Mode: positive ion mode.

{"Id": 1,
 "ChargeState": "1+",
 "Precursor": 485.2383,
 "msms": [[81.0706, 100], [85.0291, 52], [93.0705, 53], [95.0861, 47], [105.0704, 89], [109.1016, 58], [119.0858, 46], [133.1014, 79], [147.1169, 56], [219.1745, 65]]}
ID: Ion formula C24H37O10+; adduct and structure open. Collision energy 27.5.
Assigned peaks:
- 219.1745 = C15H23O+
- 147.1169 = C11H15+
- 133.1014 = C10H13+
- 119.0858 = C9H11+
- 109.1016 = C8H13+
- 105.0704 = C8H9+
- 95.0861 = C7H11+
- 93.0705 = C7H9+
- 85.0291 = C4H5O2+
- 81.0706 = C6H9+

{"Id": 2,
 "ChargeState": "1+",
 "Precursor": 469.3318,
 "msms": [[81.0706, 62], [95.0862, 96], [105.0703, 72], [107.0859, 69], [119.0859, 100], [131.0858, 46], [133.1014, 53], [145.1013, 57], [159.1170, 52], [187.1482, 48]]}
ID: Likely formula C30H44O4 ([M+H]+, ion C30H45O4+). Likely class: Prenol lipids. Collision energy 27.5.
Possible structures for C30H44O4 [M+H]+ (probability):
- CC1(C(=O)O)CCC2(C)CCC3(C)C(=C2C1)CC(=O)C1C2(C)CCC(=O)C(C)(C)C2CCC13C (0.08)
- CC1(C)CCC23CCC4(C)C(CCC5C6(C)CC(=O)C(=O)C(C)(C)C6CCC54C)C2C1OC3=O (0.03)
- none of these (0.89)
Assigned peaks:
- 187.1482 = C14H19+
- 159.1170 = C12H15+
- 145.1013 = C11H13+
- 133.1014 = C10H13+
- 131.0858 = C10H11+
- 119.0859 = C9H11+
- 107.0859 = C8H11+
- 105.0703 = C8H9+
- 95.0862 = C7H11+
- 81.0706 = C6H9+

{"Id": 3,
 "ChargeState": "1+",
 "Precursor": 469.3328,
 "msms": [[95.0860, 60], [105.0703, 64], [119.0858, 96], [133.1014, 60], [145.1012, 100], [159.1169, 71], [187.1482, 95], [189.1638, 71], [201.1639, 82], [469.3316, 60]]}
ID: Likely formula C30H44O4 ([M+H]+, ion C30H45O4+). Likely class: Prenol lipids. Collision energy 27.5.
Possible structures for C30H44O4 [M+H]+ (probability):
- CC1(C(=O)O)CCC2(C)CCC3(C)C(=C2C1)CC(=O)C1C2(C)CCC(=O)C(C)(C)C2CCC13C (0.08)
- CC1(C)CCC23CCC4(C)C(CCC5C6(C)CC(=O)C(=O)C(C)(C)C6CCC54C)C2C1OC3=O (0.03)
- none of these (0.89)
Assigned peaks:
- 469.3316 = C30H45O4+ (precursor)
- 201.1639 = C15H21+
- 189.1638 = C14H21+
- 187.1482 = C14H19+
- 159.1169 = C12H15+
- 145.1012 = C11H13+
- 133.1014 = C10H13+
- 119.0858 = C9H11+
- 105.0703 = C8H9+
- 95.0860 = C7H11+

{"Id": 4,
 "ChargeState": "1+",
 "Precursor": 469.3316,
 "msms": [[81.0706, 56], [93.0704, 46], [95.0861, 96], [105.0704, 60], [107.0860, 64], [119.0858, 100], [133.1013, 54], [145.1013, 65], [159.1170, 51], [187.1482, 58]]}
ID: Likely formula C30H44O4 ([M+H]+, ion C30H45O4+). Likely class: Prenol lipids. Collision energy 27.5.
Possible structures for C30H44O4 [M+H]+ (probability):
- CC1(C(=O)O)CCC2(C)CCC3(C)C(=C2C1)CC(=O)C1C2(C)CCC(=O)C(C)(C)C2CCC13C (0.08)
- CC1(C)CCC23CCC4(C)C(CCC5C6(C)CC(=O)C(=O)C(C)(C)C6CCC54C)C2C1OC3=O (0.03)
- none of these (0.89)
Assigned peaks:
- 187.1482 = C14H19+
- 159.1170 = C12H15+
- 145.1013 = C11H13+
- 133.1013 = C10H13+
- 119.0858 = C9H11+
- 107.0860 = C8H11+
- 105.0704 = C8H9+
- 95.0861 = C7H11+
- 93.0704 = C7H9+
- 81.0706 = C6H9+

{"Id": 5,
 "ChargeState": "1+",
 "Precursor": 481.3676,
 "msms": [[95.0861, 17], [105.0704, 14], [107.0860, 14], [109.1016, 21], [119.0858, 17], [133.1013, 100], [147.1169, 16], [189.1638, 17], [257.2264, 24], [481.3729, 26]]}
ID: Ion formula C32H49O3+; adduct and structure open. Collision energy 27.5.
Assigned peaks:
- 481.3729 = C32H49O3+ (precursor)
- 257.2264 = C19H29+
- 189.1638 = C14H21+
- 147.1169 = C11H15+
- 133.1013 = C10H13+
- 119.0858 = C9H11+
- 109.1016 = C8H13+
- 107.0860 = C8H11+
- 105.0704 = C8H9+
- 95.0861 = C7H11+

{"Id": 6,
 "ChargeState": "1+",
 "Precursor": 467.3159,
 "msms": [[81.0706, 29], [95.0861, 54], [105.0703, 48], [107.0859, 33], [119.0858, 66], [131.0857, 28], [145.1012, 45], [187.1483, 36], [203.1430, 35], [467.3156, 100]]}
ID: Level 3: related to the [M+H-H2O]+ ion of Asiatic Acid, CC1CCC2(C(=O)O)CCC3(C)C(=CCC4C5(C)CC(O)C(O)C(C)(CO)C5CCC43C)C2C1C, with -H4 (-4.0313 Da). Ion formula C30H43O4+. The formula is firmer than the structure. Collision energy 27.5.
Assigned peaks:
- 467.3156 = C30H43O4+ (precursor)
- 187.1483 = C14H19+
- 145.1012 = C11H13+
- 131.0857 = C10H11+
- 119.0858 = C9H11+
- 107.0859 = C8H11+
- 105.0703 = C8H9+
- 95.0861 = C7H11+
- 81.0706 = C6H9+

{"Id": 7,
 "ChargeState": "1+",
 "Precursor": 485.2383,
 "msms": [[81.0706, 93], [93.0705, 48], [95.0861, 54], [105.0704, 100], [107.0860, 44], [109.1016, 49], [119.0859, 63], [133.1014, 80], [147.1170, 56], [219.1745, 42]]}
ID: Ion formula C24H37O10+; adduct and structure open. Collision energy 27.5.
Assigned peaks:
- 219.1745 = C15H23O+
- 147.1170 = C11H15+
- 133.1014 = C10H13+
- 119.0859 = C9H11+
- 109.1016 = C8H13+
- 107.0860 = C8H11+
- 105.0704 = C8H9+
- 95.0861 = C7H11+
- 93.0705 = C7H9+
- 81.0706 = C6H9+

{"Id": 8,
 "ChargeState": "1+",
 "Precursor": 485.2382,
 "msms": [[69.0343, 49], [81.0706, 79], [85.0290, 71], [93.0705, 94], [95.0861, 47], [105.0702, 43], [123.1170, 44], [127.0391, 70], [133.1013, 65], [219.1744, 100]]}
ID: Ion formula C24H37O10+; adduct and structure open. Collision energy 27.5.
Assigned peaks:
- 219.1744 = C15H23O+
- 133.1013 = C10H13+
- 127.0391 = C6H7O3+
- 123.1170 = C9H15+
- 105.0702 = C8H9+
- 95.0861 = C7H11+
- 93.0705 = C7H9+
- 85.0290 = C4H5O2+
- 81.0706 = C6H9+
- 69.0343 = C4H5O+

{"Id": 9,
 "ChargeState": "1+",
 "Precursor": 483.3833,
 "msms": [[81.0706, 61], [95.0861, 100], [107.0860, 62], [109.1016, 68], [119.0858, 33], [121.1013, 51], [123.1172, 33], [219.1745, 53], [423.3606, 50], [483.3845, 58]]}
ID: Likely formula C32H50O3 ([M+H]+, ion C32H51O3+). Likely class: Prenol lipids. Collision energy 27.5.
Assigned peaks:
- 483.3845 = C32H51O3+ (precursor)
- 219.1745 = C15H23O+
- 123.1172 = C9H15+
- 121.1013 = C9H13+
- 119.0858 = C9H11+
- 109.1016 = C8H13+
- 107.0860 = C8H11+
- 95.0861 = C7H11+
- 81.0706 = C6H9+

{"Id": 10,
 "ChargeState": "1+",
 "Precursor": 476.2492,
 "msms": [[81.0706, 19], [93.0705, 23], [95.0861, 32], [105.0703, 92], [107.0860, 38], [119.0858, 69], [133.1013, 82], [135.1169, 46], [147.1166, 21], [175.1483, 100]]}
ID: Likely formula C22H34O10 ([M+NH4]+, ion C22H38NO10+). Likely class: Prenol lipids. Collision energy 27.5.
Assigned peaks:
- 175.1483 = C13H19+
- 147.1166 = C11H15+
- 135.1169 = C10H15+
- 133.1013 = C10H13+
- 119.0858 = C9H11+
- 107.0860 = C8H11+
- 105.0703 = C8H9+
- 95.0861 = C7H11+
- 93.0705 = C7H9+
- 81.0706 = C6H9+

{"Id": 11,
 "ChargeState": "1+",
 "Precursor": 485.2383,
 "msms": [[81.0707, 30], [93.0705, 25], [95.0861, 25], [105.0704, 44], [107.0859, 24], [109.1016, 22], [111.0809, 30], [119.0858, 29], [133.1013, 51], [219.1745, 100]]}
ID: Ion formula C24H37O10+; adduct and structure open. Likely class: Prenol lipids. Collision energy 27.5.
Assigned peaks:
- 219.1745 = C15H23O+
- 133.1013 = C10H13+
- 119.0858 = C9H11+
- 111.0809 = C7H11O+
- 109.1016 = C8H13+
- 107.0859 = C8H11+
- 105.0704 = C8H9+
- 95.0861 = C7H11+
- 93.0705 = C7H9+
- 81.0707 = C6H9+

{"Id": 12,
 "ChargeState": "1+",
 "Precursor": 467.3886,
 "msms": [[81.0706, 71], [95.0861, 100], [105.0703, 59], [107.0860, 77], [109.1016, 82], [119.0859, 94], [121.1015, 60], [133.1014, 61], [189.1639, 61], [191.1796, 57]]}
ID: Ion formula C32H51O2+; adduct and structure open. Likely class: Prenol lipids. Collision energy 27.5.
Assigned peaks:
- 191.1796 = C14H23+
- 189.1639 = C14H21+
- 133.1014 = C10H13+
- 121.1015 = C9H13+
- 119.0859 = C9H11+
- 109.1016 = C8H13+
- 107.0860 = C8H11+
- 105.0703 = C8H9+
- 95.0861 = C7H11+
- 81.0706 = C6H9+

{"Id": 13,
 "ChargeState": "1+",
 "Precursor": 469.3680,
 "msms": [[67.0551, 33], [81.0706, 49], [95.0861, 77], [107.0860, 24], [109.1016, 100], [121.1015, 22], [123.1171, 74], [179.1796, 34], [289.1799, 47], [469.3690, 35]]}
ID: Likely formula C31H48O3 ([M+H]+, ion C31H49O3+). Collision energy 27.5.
Assigned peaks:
- 469.3690 = C31H49O3+ (precursor)
- 289.1799 = C18H25O3+
- 179.1796 = C13H23+
- 123.1171 = C9H15+
- 121.1015 = C9H13+
- 109.1016 = C8H13+
- 107.0860 = C8H11+
- 95.0861 = C7H11+
- 81.0706 = C6H9+
- 67.0551 = C5H7+

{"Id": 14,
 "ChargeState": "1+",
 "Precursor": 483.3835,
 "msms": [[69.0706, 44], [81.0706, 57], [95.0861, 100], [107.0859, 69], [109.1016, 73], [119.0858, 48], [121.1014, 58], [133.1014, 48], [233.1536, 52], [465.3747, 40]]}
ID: Likely formula C32H50O3 ([M+H]+, ion C32H51O3+). Collision energy 27.5.
Assigned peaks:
- 465.3747 = C32H49O2+
- 233.1536 = C15H21O2+
- 133.1014 = C10H13+
- 121.1014 = C9H13+
- 119.0858 = C9H11+
- 109.1016 = C8H13+
- 107.0859 = C8H11+
- 95.0861 = C7H11+
- 81.0706 = C6H9+
- 69.0706 = C5H9+

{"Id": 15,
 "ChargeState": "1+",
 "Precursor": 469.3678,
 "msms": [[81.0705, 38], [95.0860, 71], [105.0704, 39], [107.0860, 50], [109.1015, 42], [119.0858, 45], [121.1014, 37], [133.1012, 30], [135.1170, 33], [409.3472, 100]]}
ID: Likely formula C31H48O3 ([M+H]+, ion C31H49O3+). Collision energy 27.5.
Assigned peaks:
- 409.3472 = C29H45O+
- 135.1170 = C10H15+
- 133.1012 = C10H13+
- 121.1014 = C9H13+
- 119.0858 = C9H11+
- 109.1015 = C8H13+
- 107.0860 = C8H11+
- 105.0704 = C8H9+
- 95.0860 = C7H11+
- 81.0705 = C6H9+

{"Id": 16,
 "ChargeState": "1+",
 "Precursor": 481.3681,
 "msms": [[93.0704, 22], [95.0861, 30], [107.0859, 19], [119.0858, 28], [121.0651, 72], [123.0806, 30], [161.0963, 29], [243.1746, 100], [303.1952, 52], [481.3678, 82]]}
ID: Ion formula C32H49O3+; adduct and structure open. Collision energy 27.5.
Assigned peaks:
- 481.3678 = C32H49O3+ (precursor)
- 243.1746 = C17H23O+
- 161.0963 = C11H13O+
- 123.0806 = C8H11O+
- 121.0651 = C8H9O+
- 119.0858 = C9H11+
- 107.0859 = C8H11+
- 95.0861 = C7H11+
- 93.0704 = C7H9+

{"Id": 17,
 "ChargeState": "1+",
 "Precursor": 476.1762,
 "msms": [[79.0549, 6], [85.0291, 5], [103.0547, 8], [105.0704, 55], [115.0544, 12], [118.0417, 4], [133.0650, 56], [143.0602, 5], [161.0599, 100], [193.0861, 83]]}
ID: Likely formula C20H26O12 ([M+NH4]+, ion C20H30NO12+). Likely class: Organooxygen compounds. Collision energy 27.5.
Possible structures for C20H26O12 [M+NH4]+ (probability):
- COc1cc(C=CCO)cc(OC)c1OC1OC(COC(=O)CC(=O)O)C(O)C(O)C1O (in silico) (0.20)
- none of these (0.80)
Assigned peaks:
- 193.0861 = C11H13O3+
- 161.0599 = C10H9O2+
- 133.0650 = C9H9O+
- 115.0544 = C9H7+
- 105.0704 = C8H9+
- 103.0547 = C8H7+
- 85.0291 = C4H5O2+
- 79.0549 = C6H7+

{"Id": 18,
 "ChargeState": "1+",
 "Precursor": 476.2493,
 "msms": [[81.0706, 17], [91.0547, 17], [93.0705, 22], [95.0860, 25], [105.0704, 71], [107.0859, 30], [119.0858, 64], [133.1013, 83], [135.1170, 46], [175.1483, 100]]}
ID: Likely formula C22H34O10 ([M+NH4]+, ion C22H38NO10+). Likely class: Prenol lipids. Collision energy 27.5.
Assigned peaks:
- 175.1483 = C13H19+
- 135.1170 = C10H15+
- 133.1013 = C10H13+
- 119.0858 = C9H11+
- 107.0859 = C8H11+
- 105.0704 = C8H9+
- 95.0860 = C7H11+
- 93.0705 = C7H9+
- 91.0547 = C7H7+
- 81.0706 = C6H9+

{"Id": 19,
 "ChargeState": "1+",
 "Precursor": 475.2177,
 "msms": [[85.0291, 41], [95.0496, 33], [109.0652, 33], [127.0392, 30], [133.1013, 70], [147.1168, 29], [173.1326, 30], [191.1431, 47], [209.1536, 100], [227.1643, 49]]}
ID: Likely formula C22H34O11 ([M+H]+, ion C22H35O11+). Collision energy 27.5.
Assigned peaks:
- 227.1643 = C13H23O3+
- 209.1536 = C13H21O2+
- 191.1431 = C13H19O+
- 173.1326 = C13H17+
- 147.1168 = C11H15+
- 133.1013 = C10H13+
- 127.0392 = C6H7O3+
- 109.0652 = C7H9O+
- 95.0496 = C6H7O+
- 85.0291 = C4H5O2+

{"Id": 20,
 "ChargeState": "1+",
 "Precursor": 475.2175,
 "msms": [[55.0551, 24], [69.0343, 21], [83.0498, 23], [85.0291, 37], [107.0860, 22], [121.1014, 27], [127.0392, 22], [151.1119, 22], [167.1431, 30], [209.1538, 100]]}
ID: Ion formula C22H35O11+; adduct and structure open. Collision energy 27.5.
Assigned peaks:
- 209.1538 = C13H21O2+
- 167.1431 = C11H19O+
- 151.1119 = C10H15O+
- 127.0392 = C6H7O3+
- 121.1014 = C9H13+
- 107.0860 = C8H11+
- 85.0291 = C4H5O2+
- 83.0498 = C5H7O+
- 69.0343 = C4H5O+
- 55.0551 = C4H7+

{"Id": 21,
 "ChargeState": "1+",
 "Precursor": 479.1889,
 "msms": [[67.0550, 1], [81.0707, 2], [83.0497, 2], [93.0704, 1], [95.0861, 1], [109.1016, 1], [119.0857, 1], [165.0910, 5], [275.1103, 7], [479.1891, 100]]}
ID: Likely formula C22H32O10 ([M+Na]+, ion C22H32NaO10+). Collision energy 27.5.
Assigned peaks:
- 479.1891 = C22H32NaO10+ (precursor)
- 275.1103 = C10H20NaO7+
- 165.0910 = C10H13O2+
- 119.0857 = C9H11+
- 109.1016 = C8H13+
- 95.0861 = C7H11+
- 93.0704 = C7H9+
- 83.0497 = C5H7O+
- 81.0707 = C6H9+
- 67.0550 = C5H7+

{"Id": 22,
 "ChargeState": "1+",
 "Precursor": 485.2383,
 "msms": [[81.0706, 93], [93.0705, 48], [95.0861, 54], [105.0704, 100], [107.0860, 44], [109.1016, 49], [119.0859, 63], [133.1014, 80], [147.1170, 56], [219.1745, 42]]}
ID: Ion formula C24H37O10+; adduct and structure open. Collision energy 27.5.
Assigned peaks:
- 219.1745 = C15H23O+
- 147.1170 = C11H15+
- 133.1014 = C10H13+
- 119.0859 = C9H11+
- 109.1016 = C8H13+
- 107.0860 = C8H11+
- 105.0704 = C8H9+
- 95.0861 = C7H11+
- 93.0705 = C7H9+
- 81.0706 = C6H9+

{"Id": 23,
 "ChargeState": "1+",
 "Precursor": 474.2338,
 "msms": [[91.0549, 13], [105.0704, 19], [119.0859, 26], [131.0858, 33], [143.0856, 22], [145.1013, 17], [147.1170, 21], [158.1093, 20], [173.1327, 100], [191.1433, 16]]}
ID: Likely formula C22H32O10 ([M+NH4]+, ion C22H36NO10+). Collision energy 27.5.
Assigned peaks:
- 191.1433 = C13H19O+
- 173.1327 = C13H17+
- 158.1093 = C12H14+•
- 147.1170 = C11H15+
- 145.1013 = C11H13+
- 143.0856 = C11H11+
- 131.0858 = C10H11+
- 119.0859 = C9H11+
- 105.0704 = C8H9+
- 91.0549 = C7H7+

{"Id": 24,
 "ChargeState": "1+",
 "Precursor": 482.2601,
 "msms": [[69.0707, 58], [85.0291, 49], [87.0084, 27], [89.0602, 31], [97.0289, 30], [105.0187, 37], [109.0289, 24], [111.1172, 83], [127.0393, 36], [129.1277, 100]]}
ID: Likely formula C21H36O11 ([M+NH4]+, ion C21H40NO11+). Likely class: Fatty Acyls. Collision energy 27.5.
Assigned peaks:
- 129.1277 = C8H17O+
- 127.0393 = C6H7O3+
- 111.1172 = C8H15+
- 109.0289 = C6H5O2+
- 105.0187 = C3H5O4+
- 97.0289 = C5H5O2+
- 89.0602 = C4H9O2+
- 87.0084 = C3H3O3+
- 85.0291 = C4H5O2+
- 69.0707 = C5H9+

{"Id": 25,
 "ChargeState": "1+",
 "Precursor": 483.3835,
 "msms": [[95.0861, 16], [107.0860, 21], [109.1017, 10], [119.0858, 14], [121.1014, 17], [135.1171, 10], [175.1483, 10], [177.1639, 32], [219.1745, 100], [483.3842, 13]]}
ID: Likely formula C32H50O3 ([M+H]+, ion C32H51O3+). Collision energy 27.5.
Assigned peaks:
- 483.3842 = C32H51O3+ (precursor)
- 219.1745 = C15H23O+
- 177.1639 = C13H21+
- 175.1483 = C13H19+
- 135.1171 = C10H15+
- 121.1014 = C9H13+
- 119.0858 = C9H11+
- 109.1017 = C8H13+
- 107.0860 = C8H11+
- 95.0861 = C7H11+

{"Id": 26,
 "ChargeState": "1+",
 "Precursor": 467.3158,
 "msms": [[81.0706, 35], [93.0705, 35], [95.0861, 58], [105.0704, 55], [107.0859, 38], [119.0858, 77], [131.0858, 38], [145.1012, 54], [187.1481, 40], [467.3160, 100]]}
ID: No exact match. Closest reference: enoxolone, CC1(C(=O)O)CCC2(C)CCC3(C)C(=CC(=O)C4C5(C)CCC(O)C(C)(C)C5CCC43C)C2C1 ([M+H-H2O]+ 453.3363), shifted by +13.9793 (+O -H2). That gives C30H43O4+. Reads as CH2 oxidized to a carbonyl. The scaffold is a hypothesis. Collision energy 27.5.
Assigned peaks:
- 467.3160 = C30H43O4+ (precursor)
- 187.1481 = C14H19+
- 145.1012 = C11H13+
- 131.0858 = C10H11+
- 119.0858 = C9H11+
- 107.0859 = C8H11+
- 105.0704 = C8H9+
- 95.0861 = C7H11+
- 93.0705 = C7H9+
- 81.0706 = C6H9+

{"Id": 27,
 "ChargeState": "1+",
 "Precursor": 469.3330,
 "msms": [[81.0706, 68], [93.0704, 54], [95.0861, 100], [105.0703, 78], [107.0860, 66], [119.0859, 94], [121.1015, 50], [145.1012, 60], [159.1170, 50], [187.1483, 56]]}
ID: Likely formula C30H44O4 ([M+H]+, ion C30H45O4+). Likely class: Prenol lipids. Collision energy 27.5.
Possible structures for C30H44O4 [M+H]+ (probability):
- CC1(C(=O)O)CCC2(C)CCC3(C)C(=C2C1)CC(=O)C1C2(C)CCC(=O)C(C)(C)C2CCC13C (0.08)
- CC1(C)CCC23CCC4(C)C(CCC5C6(C)CC(=O)C(=O)C(C)(C)C6CCC54C)C2C1OC3=O (0.03)
- none of these (0.89)
Assigned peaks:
- 187.1483 = C14H19+
- 159.1170 = C12H15+
- 145.1012 = C11H13+
- 121.1015 = C9H13+
- 119.0859 = C9H11+
- 107.0860 = C8H11+
- 105.0703 = C8H9+
- 95.0861 = C7H11+
- 93.0704 = C7H9+
- 81.0706 = C6H9+

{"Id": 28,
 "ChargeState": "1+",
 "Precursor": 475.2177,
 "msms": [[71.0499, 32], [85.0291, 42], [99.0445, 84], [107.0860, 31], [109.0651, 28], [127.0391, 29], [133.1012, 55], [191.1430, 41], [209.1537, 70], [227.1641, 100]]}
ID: Ion formula C22H35O11+; adduct and structure open. Collision energy 27.5.
Assigned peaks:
- 227.1641 = C13H23O3+
- 209.1537 = C13H21O2+
- 191.1430 = C13H19O+
- 133.1012 = C10H13+
- 127.0391 = C6H7O3+
- 109.0651 = C7H9O+
- 107.0860 = C8H11+
- 99.0445 = C5H7O2+
- 85.0291 = C4H5O2+
- 71.0499 = C4H7O+

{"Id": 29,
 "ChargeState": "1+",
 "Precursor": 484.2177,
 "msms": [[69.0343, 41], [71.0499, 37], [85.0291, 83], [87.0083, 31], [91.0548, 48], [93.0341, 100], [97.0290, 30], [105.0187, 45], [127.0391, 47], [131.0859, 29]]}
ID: Likely formula C23H30O10 ([M+NH4]+, ion C23H34NO10+). Collision energy 27.5.
Assigned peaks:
- 131.0859 = C10H11+
- 127.0391 = C6H7O3+
- 105.0187 = C3H5O4+
- 97.0290 = C5H5O2+
- 93.0341 = C6H5O+
- 91.0548 = C7H7+
- 87.0083 = C3H3O3+
- 85.0291 = C4H5O2+
- 71.0499 = C4H7O+
- 69.0343 = C4H5O+

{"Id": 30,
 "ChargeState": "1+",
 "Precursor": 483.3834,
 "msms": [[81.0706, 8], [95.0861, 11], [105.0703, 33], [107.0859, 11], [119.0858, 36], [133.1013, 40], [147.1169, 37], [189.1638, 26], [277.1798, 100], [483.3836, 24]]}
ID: Likely formula C32H50O3 ([M+H]+, ion C32H51O3+). Likely class: Prenol lipids. Collision energy 27.5.
Possible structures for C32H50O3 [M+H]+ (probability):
- CC(=O)OC1CCC2(C)C3=CC(=O)C4C5CC(C)(C)CCC5(C)CCC4(C)C3(C)CCC2C1(C)C (0.08)
- COC(=O)C12CCC(C)(C)CC1C1C(=O)C=C3C4(C)CCC(C)C(C)(C)C4CCC3(C)C1(C)CC2 (0.07)
- CC(=O)OC1CCC2(C)C(CCC3(C)C2C(=O)C=C2C4C(C)C(C)CCC4(C)CCC23C)C1(C)C (0.06)
- CC1CCC2(C)C(CCC3(C)C2C(=O)C=C2C4CC(C)(C)CCC4(C(=O)CO)CCC23C)C1(C)C (0.05)
- CC(=O)OC1CCC2(C)C(CCC3(C)C2C(=O)C=C2C4CC(C)(C)CCC4(C)CCC23C)C1(C)C (0.04)
- none of these (0.70)
Assigned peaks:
- 483.3836 = C32H51O3+ (precursor)
- 277.1798 = C17H25O3+
- 189.1638 = C14H21+
- 147.1169 = C11H15+
- 133.1013 = C10H13+
- 119.0858 = C9H11+
- 107.0859 = C8H11+
- 105.0703 = C8H9+
- 95.0861 = C7H11+
- 81.0706 = C6H9+

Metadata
Source given for the study: Platycodon grandiflorus
Instrument: Q Exactive
Project: Reference metabolome of Platycodon grandiflorus, several tissues, redundant spectra removed
